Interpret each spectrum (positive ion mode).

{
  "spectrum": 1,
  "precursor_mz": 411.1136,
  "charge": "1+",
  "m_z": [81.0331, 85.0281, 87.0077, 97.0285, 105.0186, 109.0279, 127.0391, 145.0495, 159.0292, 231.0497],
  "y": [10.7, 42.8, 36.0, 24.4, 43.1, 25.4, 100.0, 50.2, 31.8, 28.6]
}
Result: Best ion formula, uncertain: C15H23O13+. tR 4.8 min.
Peak formulas, by exact mass: 231.0497 C9H11O7+ | 159.0292 C6H7O5+ | 145.0495 C6H9O4+ | 127.0391 C6H7O3+ | 109.0279 C6H5O2+ | 105.0186 C3H5O4+ | 97.0285 C5H5O2+ | 87.0077 C3H3O3+ | 85.0281 C4H5O2+ | 81.0331 C5H5O+
Candidates for C15H24O14 [M+H-H2O]+, with the chance of each: O=C(O)CC(=O)OCC1OC(OC2C(CO)OC(O)C(O)C2O)C(O)C(O)C1O (in silico) (0.11) | O=C(O)CC(=O)OCC1OC(OCC2OC(O)C(O)C(O)C2O)C(O)C(O)C1O (in silico) (0.06) | other (0.83)

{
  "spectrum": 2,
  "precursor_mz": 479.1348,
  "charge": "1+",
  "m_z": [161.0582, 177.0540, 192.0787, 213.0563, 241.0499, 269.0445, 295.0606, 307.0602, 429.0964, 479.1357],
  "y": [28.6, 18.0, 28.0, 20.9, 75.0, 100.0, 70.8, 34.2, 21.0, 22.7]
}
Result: Ion C26H23O9+, likely [M+H]+ of C26H22O9; structure open. tR 5.3 min.
Peak formulas, by exact mass: 479.1357 C26H23O9+ (precursor) | 429.0964 C25H17O7+ | 307.0602 C18H11O5+ | 295.0606 C17H11O5+ | 269.0445 C15H9O5+ | 241.0499 C14H9O4+ | 192.0787 C11H12O3+• | 177.0540 C10H9O3+
Candidates for C26H22O9 [M+H]+, with the chance of each: COc1cc(C2Oc3ccc(C=C4Oc5cc(O)ccc5C4=O)cc3OC2CO)cc(OC)c1O (0.13) | other (0.87)

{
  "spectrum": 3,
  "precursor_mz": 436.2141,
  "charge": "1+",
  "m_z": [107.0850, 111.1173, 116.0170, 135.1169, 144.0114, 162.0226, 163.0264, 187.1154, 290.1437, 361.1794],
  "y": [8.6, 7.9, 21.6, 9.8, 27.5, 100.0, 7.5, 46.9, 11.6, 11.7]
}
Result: Ion C18H34N3O7S+, likely [M+H]+ of C18H33N3O7S; structure open. Class: Carboxylic acids and derivatives. tR 3.9 min.
Peak formulas, by exact mass: 361.1794 C16H29N2O5S+ | 290.1437 C16H22N2OS+• | 187.1154 C10H19OS+ | 162.0226 C5H8NO3S+ | 144.0114 C5H6NO2S+ | 135.1169 C10H15+ | 116.0170 C4H6NOS+ | 111.1173 C8H15+ | 107.0850 C8H11+
Candidates for C18H33N3O7S [M+H]+, with the chance of each: NC(CCC(=O)NC(CSCCCCCCCCO)C(=O)NCC(=O)O)C(=O)O (in silico) (0.15) | CCCCCC(CCO)SCC(NC(=O)CCC(N)C(=O)O)C(=O)NCC(=O)O (in silico) (0.03) | other (0.82)

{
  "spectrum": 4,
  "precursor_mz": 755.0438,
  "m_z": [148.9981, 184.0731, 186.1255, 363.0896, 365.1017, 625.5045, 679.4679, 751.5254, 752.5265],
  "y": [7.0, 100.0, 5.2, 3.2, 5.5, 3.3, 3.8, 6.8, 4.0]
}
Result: Unknown. tR 9.9 min.

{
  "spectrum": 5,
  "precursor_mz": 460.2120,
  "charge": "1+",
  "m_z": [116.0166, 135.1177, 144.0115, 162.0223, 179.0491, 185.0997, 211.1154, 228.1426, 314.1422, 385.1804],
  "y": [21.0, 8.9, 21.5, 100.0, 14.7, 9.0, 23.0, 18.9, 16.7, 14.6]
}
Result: Ion C20H34N3O7S+, likely [M+H]+ of C20H33N3O7S; structure open. tR 4.1 min.
Peak formulas, by exact mass: 385.1804 C18H29N2O5S+ | 314.1422 C15H24NO4S+ | 228.1426 C12H22NOS+ | 211.1154 C12H19OS+ | 185.0997 C10H17OS+ | 162.0223 C5H8NO3S+ | 144.0115 C5H6NO2S+ | 135.1177 C10H15+ | 116.0166 C4H6NOS+

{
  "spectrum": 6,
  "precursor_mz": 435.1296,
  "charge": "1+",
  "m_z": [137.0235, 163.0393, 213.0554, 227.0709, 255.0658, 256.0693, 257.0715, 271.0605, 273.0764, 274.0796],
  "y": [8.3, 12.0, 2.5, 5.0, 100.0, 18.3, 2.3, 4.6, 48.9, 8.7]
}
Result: Ion C21H23O10+, likely [M+H]+ of C21H22O10; structure open. tR 3.8 min.
Peak formulas, by exact mass: 273.0764 C15H13O5+ | 271.0605 C15H11O5+ | 255.0658 C15H11O4+ | 227.0709 C14H11O3+ | 163.0393 C9H7O3+ | 137.0235 C7H5O3+
Candidates for C21H22O10 [M+H]+, with the chance of each: O=C1c2c(O)cccc2C(OC2OC(CO)C(O)C(O)C2O)c2cc(CO)cc(O)c21 (0.43) | other (0.57)

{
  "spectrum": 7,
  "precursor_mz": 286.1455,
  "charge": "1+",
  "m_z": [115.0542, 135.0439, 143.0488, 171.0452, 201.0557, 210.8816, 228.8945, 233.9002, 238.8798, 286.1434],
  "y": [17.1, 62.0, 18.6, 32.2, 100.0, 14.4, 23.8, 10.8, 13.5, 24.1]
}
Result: Composition C17H20NO3+; not identified further. Class: Benzodioxoles. tR 11.2 min.
Peak formulas, by exact mass: 286.1434 C17H20NO3+ (precursor) | 201.0557 C12H9O3+ | 143.0488 C10H7O+ | 135.0439 C8H7O2+ | 115.0542 C9H7+

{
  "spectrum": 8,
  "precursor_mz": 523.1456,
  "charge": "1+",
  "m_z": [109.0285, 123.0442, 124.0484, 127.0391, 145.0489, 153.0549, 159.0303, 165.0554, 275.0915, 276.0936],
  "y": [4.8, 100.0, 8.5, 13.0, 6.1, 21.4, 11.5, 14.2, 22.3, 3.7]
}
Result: Composition C24H27O13+; not identified further. tR 4.4 min.
Peak formulas, by exact mass: 275.0915 C15H15O5+ | 165.0554 C9H9O3+ | 153.0549 C8H9O3+ | 145.0489 C6H9O4+ | 127.0391 C6H7O3+ | 123.0442 C7H7O2+ | 109.0285 C6H5O2+

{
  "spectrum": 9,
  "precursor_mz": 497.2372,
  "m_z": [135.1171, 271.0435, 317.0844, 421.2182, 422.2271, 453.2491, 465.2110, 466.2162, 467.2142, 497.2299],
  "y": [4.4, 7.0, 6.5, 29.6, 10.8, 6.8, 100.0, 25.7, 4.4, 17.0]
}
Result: Not annotated. tR 5.2 min.

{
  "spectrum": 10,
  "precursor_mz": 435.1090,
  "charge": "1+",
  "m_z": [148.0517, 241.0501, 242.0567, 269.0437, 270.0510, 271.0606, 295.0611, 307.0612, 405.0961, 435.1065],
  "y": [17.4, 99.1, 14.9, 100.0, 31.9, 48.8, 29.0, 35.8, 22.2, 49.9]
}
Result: Ion C24H19O8+, likely [M+H]+ of C24H18O8; structure open. tR 5.1 min.
Peak formulas, by exact mass: 435.1065 C24H19O8+ (precursor) | 405.0961 C23H17O7+ | 307.0612 C18H11O5+ | 295.0611 C17H11O5+ | 271.0606 C15H11O5+ | 269.0437 C15H9O5+ | 242.0567 C14H10O4+• | 241.0501 C14H9O4+ | 148.0517 C9H8O2+•

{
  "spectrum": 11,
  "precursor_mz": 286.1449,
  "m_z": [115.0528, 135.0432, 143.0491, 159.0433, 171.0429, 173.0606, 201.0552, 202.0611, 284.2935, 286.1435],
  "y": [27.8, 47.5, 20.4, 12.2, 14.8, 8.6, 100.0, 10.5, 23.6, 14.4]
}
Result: No confident match or formula. tR 9.8 min.

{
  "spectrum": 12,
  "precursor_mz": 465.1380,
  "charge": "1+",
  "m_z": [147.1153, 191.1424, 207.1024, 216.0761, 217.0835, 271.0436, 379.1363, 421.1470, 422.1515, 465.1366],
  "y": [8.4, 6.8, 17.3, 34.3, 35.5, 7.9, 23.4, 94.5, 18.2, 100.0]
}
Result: Ion C20H26NaO11+, likely [M+Na]+ of C20H26O11; structure open. tR 4.4 min.
Peak formulas, by exact mass: 465.1366 C20H26NaO11+ (precursor) | 421.1470 C19H26NaO9+ | 379.1363 C17H24NaO8+ | 271.0436 C9H12NaO8+ | 217.0835 C11H14NaO3+ | 216.0761 C11H13NaO3+• | 207.1024 C12H15O3+ | 191.1424 C13H19O+
Candidates for C20H26O11 [M+Na]+, with the chance of each: CC=Cc1cc(OC)c(OC2OC(COC(=O)CC(=O)O)C(O)C(O)C2O)c(OC)c1 (in silico) (0.18) | other (0.82)

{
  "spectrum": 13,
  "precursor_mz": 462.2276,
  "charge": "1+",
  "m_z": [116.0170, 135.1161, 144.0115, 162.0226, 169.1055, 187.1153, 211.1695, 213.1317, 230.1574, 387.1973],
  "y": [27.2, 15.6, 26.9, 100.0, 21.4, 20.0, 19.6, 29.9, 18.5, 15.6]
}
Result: Ion C20H36N3O7S+, likely [M+H]+ of C20H35N3O7S; structure open. tR 4.4 min.
Peak formulas, by exact mass: 230.1574 C12H24NOS+ | 213.1317 C12H21OS+ | 211.1695 C13H23O2+ | 187.1153 C10H19OS+ | 169.1055 C10H17S+ | 162.0226 C5H8NO3S+ | 144.0115 C5H6NO2S+ | 135.1161 C10H15+ | 116.0170 C4H6NOS+
Candidates for C20H35N3O7S [M+H]+, with the chance of each: CCCCCCCC(CC=O)SCC(NC(=O)CCC(N)C(=O)O)C(=O)NCC(=O)O (in silico) (0.07) | NC(CCC(=O)NC(CSCCCCCCCCCC=O)C(=O)NCC(=O)O)C(=O)O (in silico) (0.03) | other (0.90)

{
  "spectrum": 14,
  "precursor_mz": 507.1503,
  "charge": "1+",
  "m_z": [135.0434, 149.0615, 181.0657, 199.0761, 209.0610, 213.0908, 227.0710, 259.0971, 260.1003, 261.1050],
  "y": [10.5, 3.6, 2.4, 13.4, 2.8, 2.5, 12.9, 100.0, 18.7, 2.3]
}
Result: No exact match. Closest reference: Malonyldaidzin, O=C(O)CC(=O)OCC1OC(Oc2ccc3c(=O)c(-c4ccc(O)cc4)coc3c2)C(O)C(O)C1O ([M+H]+ 503.1184), shifted by +4.0313 (+H4). 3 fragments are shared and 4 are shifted. Ion C24H27O12+, neutral C24H26O12. Reads as four more hydrogens. The scaffold is a hypothesis. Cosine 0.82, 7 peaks. tR 4.1 min.
Peak formulas, by exact mass: 259.0971 C15H15O4+ | 227.0710 C14H11O3+ | 199.0761 C13H11O2+ | 181.0657 C13H9O+

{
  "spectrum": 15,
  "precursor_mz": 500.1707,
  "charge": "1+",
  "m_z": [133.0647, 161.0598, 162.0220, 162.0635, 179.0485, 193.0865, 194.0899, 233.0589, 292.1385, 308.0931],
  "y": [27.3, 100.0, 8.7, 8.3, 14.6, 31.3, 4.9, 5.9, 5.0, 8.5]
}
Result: Ion C21H30N3O9S+, likely [M+H]+ of C21H29N3O9S; structure open. Class: Carboxylic acids and derivatives. tR 3.6 min.
Peak formulas, by exact mass: 308.0931 C18H14NO4+ | 292.1385 C12H22NO7+ | 193.0865 C11H13O3+ | 162.0220 C5H8NO3S+ | 161.0598 C10H9O2+ | 133.0647 C9H9O+
Candidates for C21H29N3O9S [M+H]+, with the chance of each: S-sinapylglutathione, COc1cc(C=CCSCC(NC(=O)CCC(N)C(=O)O)C(=O)NCC(=O)O)cc(OC)c1O (0.43) | sinapyl-glutathione, COc1cc(C=CCNC(CCC(=O)NC(CS)C(=O)NCC(=O)O)C(=O)O)cc(OC)c1O (0.06) | other (0.51)

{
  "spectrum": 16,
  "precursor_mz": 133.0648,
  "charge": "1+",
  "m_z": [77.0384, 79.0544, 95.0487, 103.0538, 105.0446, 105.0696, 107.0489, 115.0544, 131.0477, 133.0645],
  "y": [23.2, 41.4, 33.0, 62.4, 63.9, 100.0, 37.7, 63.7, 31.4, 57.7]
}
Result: Composition C9H9O+; not identified further. tR 5.6 min.
Peak formulas, by exact mass: 133.0645 C9H9O+ (precursor) | 115.0544 C9H7+ | 107.0489 C7H7O+ | 105.0696 C8H9+ | 103.0538 C8H7+ | 95.0487 C6H7O+ | 79.0544 C6H7+ | 77.0384 C6H5+
Candidates for C9H8O [M+H]+, with the chance of each: 2H-1-Benzopyran, C1=Cc2ccccc2OC1 (0.17) | 4-prop-2-ynylphenol, C#CCc1ccc(O)cc1 (0.08) | other (0.75)

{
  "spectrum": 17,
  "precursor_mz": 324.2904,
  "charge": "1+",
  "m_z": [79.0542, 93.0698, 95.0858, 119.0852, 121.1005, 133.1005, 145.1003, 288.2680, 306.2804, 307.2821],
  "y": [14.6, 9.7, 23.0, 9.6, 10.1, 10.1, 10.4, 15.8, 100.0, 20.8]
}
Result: Ion C20H38NO2+, likely [M+H]+ of C20H37NO2; structure open. tR 6.3 min.
Peak formulas, by exact mass: 306.2804 C20H36NO+ | 288.2680 C20H34N+ | 145.1003 C11H13+ | 133.1005 C10H13+ | 121.1005 C9H13+ | 119.0852 C9H11+ | 95.0858 C7H11+ | 93.0698 C7H9+ | 79.0542 C6H7+
Candidates for C20H37NO2 [M+H]+, with the chance of each: CCCCCC(O)C=CC1C(O)CC2NC(CCCCC)CC21 (0.20) | CCCCCC(O)C=CC1CCC(O)C1CCCCCC=CN (0.14) | CCCCCC(O)C=CC1C(O)CC2CC(CCCCN)CC21 (in silico) (0.05) | 4-(2-aminoethyl)-12-cyclohexyldodec-9-enoic acid, NCCC(CCCCC=CCCC1CCCCC1)CCC(=O)O (0.04) | other (0.57)

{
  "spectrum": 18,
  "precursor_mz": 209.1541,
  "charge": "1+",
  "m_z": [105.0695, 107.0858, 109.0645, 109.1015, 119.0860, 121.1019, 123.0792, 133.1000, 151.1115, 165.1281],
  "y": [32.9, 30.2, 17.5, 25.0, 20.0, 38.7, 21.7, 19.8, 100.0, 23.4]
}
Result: Composition C13H21O2+; not identified further. tR 4.6 min.
Peak formulas, by exact mass: 165.1281 C11H17O+ | 151.1115 C10H15O+ | 121.1019 C9H13+ | 119.0860 C9H11+ | 109.1015 C8H13+ | 109.0645 C7H9O+ | 107.0858 C8H11+ | 105.0695 C8H9+

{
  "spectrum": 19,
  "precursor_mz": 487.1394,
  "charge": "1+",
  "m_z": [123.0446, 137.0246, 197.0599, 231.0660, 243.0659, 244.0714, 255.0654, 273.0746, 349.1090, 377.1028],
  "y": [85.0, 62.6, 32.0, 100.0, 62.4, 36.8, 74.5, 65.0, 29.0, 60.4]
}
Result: Composition C28H23O8+; not identified further. tR 4.3 min.
Peak formulas, by exact mass: 377.1028 C22H17O6+ | 255.0654 C15H11O4+ | 243.0659 C14H11O4+ | 231.0660 C13H11O4+ | 197.0599 C13H9O2+ | 123.0446 C7H7O2+

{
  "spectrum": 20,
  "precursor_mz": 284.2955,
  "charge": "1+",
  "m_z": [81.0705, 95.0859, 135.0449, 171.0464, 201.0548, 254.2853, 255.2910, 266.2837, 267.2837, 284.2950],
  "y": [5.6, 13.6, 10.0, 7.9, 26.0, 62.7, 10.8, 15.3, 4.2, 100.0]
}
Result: Composition C18H38NO+; not identified further. tR 6.8 min.
Peak formulas, by exact mass: 284.2950 C18H38NO+ (precursor) | 266.2837 C18H36N+ | 254.2853 C17H36N+ | 95.0859 C7H11+ | 81.0705 C6H9+

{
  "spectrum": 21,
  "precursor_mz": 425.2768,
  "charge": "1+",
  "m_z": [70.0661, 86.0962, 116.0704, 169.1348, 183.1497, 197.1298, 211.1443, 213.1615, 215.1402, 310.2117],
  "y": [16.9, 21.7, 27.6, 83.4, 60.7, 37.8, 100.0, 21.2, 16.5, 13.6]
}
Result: Ion C21H37N4O5+, likely [M+H]+ of C21H36N4O5; structure open. tR 3.7 min.
Peak formulas, by exact mass: 310.2117 C16H28N3O3+ | 211.1443 C11H19N2O2+ | 183.1497 C10H19N2O+ | 116.0704 C5H10NO2+ | 86.0962 C5H12N+ | 70.0661 C4H8N+
Candidates for C21H36N4O5 [M+H]+, with the chance of each: CC(C)CC(N)C(=O)N1CCCC1C(=O)NC(C(=O)N1CCCC1C(=O)O)C(C)C (in silico) (0.14) | CCC(C)C(N)C(=O)N1CCCC1C(=O)NC(C(=O)N1CCCC1C(=O)O)C(C)C (in silico) (0.04) | other (0.82)

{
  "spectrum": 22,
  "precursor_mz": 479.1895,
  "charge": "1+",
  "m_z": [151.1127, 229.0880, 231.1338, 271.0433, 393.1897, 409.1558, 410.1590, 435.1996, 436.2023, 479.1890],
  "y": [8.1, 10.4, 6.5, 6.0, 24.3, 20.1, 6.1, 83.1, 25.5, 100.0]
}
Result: Ion C22H32NaO10+, likely [M+Na]+ of C22H32O10; structure open. tR 4.3 min.
Peak formulas, by exact mass: 479.1890 C22H32NaO10+ (precursor) | 435.1996 C21H32NaO8+ | 393.1897 C19H30NaO7+ | 271.0433 C9H12NaO8+ | 151.1127 C10H15O+
Candidates for C22H32O10 [M+Na]+, with the chance of each: CC1=CC(=O)CC(C)(C)C1C=CC(C)OC1OC(COC(=O)CC(=O)O)C(O)C(O)C1O (in silico) (0.19) | other (0.81)

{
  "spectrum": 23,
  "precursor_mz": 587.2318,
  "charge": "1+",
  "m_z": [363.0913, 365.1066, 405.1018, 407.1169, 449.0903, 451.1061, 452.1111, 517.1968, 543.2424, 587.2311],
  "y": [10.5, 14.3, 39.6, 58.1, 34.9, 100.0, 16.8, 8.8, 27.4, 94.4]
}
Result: Ion C25H40NaO14+, likely [M+Na]+ of C25H40O14; structure open. tR 4.8 min.
Peak formulas, by exact mass: 587.2311 C25H40NaO14+ (precursor) | 543.2424 C24H40NaO12+ | 451.1061 C15H24NaO14+ | 449.0903 C15H22NaO14+

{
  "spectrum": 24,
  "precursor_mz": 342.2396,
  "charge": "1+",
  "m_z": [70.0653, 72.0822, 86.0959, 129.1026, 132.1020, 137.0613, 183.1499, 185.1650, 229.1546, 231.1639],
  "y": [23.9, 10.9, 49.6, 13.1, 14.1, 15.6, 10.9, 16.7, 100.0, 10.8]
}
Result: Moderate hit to diprotin A, CCC(C)C(N)C(=O)N1CCCC1C(=O)NC(C(=O)O)C(C)CC; C17H31N3O4 as [M+H]+. The formula is firmer than the structure. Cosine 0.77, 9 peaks. tR 3.7 min.
Peak formulas, by exact mass: 229.1546 C11H21N2O3+ | 183.1499 C10H19N2O+ | 132.1020 C6H14NO2+ | 129.1026 C6H13N2O+ | 86.0959 C5H12N+ | 70.0653 C4H8N+

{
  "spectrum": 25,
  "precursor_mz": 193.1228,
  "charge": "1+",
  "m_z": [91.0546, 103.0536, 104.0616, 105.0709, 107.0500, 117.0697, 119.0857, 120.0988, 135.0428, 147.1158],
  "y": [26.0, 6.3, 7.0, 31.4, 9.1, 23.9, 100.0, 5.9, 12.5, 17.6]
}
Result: Ion C12H17O2+, likely [M+H]+ of C12H16O2; structure open. tR 6.0 min.
Peak formulas, by exact mass: 119.0857 C9H11+ | 117.0697 C9H9+ | 107.0500 C7H7O+ | 105.0709 C8H9+ | 103.0536 C8H7+ | 91.0546 C7H7+

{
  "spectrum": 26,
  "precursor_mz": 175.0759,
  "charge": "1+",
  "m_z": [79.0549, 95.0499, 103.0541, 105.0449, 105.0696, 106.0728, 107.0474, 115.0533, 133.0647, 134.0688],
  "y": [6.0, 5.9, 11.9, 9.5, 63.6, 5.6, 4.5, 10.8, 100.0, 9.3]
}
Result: Composition C11H11O2+; not identified further. tR 5.6 min.
Peak formulas, by exact mass: 133.0647 C9H9O+ | 105.0696 C8H9+ | 103.0541 C8H7+ | 95.0499 C6H7O+ | 79.0549 C6H7+
Candidates for C11H12O3 [M+H-H2O]+, with the chance of each: [4-[(1S)-1-hydroxyprop-2-enyl]phenyl] acetate, C=CC(O)c1ccc(OC(C)=O)cc1 (0.18) | other (0.82)

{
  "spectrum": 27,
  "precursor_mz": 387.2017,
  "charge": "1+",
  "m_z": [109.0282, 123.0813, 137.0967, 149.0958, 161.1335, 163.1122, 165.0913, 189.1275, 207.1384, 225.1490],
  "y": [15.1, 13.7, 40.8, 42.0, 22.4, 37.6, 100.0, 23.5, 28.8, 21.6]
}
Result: Ion C19H31O8+, likely [M+H]+ of C19H30O8; structure open. tR 3.5 min.
Peak formulas, by exact mass: 225.1490 C13H21O3+ | 207.1384 C13H19O2+ | 189.1275 C13H17O+ | 165.0913 C10H13O2+ | 163.1122 C11H15O+ | 161.1335 C12H17+ | 149.0958 C10H13O+ | 137.0967 C9H13O+ | 123.0813 C8H11O+ | 109.0282 C6H5O2+
Candidates for C19H30O8 [M+H]+, with the chance of each: CC1=C(CCC(C)OC2OC(CO)C(O)C(O)C2O)C(C)(C)CC(=O)C1=O (in silico) (0.08) | CC1=C(C=CC(CO)OC2OC(CO)C(O)C(O)C2O)C(C)(C)CC(=O)C1 (0.07) | CC(=O)CCC1=C(C)C(=O)C(OC2OC(CO)C(O)C(O)C2O)CC1(C)C (0.04) | other (0.81)

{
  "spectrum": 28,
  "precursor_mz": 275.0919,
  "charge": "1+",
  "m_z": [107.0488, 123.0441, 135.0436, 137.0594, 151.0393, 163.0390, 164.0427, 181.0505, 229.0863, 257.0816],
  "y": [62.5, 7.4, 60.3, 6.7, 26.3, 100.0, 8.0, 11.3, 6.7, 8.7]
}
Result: Ion C15H15O5+, likely [M+H]+ of C15H14O5; structure open. tR 3.6 min.
Peak formulas, by exact mass: 257.0816 C15H13O4+ | 229.0863 C14H13O3+ | 181.0505 C9H9O4+ | 163.0390 C9H7O3+ | 151.0393 C8H7O3+ | 137.0594 C8H9O2+ | 135.0436 C8H7O2+ | 123.0441 C7H7O2+ | 107.0488 C7H7O+
Candidates for C15H14O5 [M+H]+, with the chance of each: 2,5-dihydroxy-4-[1-(4-hydroxyphenyl)ethyl]benzoic acid, CC(c1ccc(O)cc1)c1cc(O)c(C(=O)O)cc1O (0.08) | 2,4-dihydroxy-6-[2-(4-hydroxyphenyl)ethyl]benzoic acid, O=C(O)c1c(O)cc(O)cc1CCc1ccc(O)cc1 (in silico) (0.07) | other (0.85)

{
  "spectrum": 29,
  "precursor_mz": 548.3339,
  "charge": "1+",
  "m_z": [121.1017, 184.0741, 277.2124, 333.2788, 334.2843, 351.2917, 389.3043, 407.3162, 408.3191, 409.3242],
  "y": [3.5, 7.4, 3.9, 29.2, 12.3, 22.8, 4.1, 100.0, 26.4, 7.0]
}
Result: Composition C27H51NO8P+; not identified further. tR 7.3 min.
Peak formulas, by exact mass: 407.3162 C25H43O4+ | 389.3043 C25H41O3+ | 351.2917 C25H37N+• | 333.2788 C22H37O2+ | 184.0741 C5H15NO4P+

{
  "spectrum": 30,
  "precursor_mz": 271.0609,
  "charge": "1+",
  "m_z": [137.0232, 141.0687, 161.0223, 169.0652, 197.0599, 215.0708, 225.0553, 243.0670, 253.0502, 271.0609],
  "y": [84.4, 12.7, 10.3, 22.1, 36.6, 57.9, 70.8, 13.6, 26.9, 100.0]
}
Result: Putatively sulfuretin (C15H10O5, [M+H]+): O=C1C(=Cc2ccc(O)c(O)c2)Oc2cc(O)ccc21 The isomer 3',4',7-Trihydroxyisoflavone (O=c1c(-c2ccc(O)c(O)c2)coc2cc(O)ccc12) fits about as well. (Phenylpropanoids and polyketides / Aurone flavonoids). tR 4.0 min.
Peak formulas, by exact mass: 271.0609 C15H11O5+ (precursor) | 253.0502 C15H9O4+ | 225.0553 C14H9O3+ | 215.0708 C13H11O3+ | 197.0599 C13H9O2+ | 169.0652 C12H9O+ | 137.0232 C7H5O3+

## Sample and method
Source given for the study: food metagenome
Instrument: maXis
Sample metadata: material: food and beverage; extract: ethanol; method: C18 RP-UHPLC, Bruker maXis Impact Q-TOF, positive mode LC-MS/MS
Project: Global Foodomics dataset 3500
Repository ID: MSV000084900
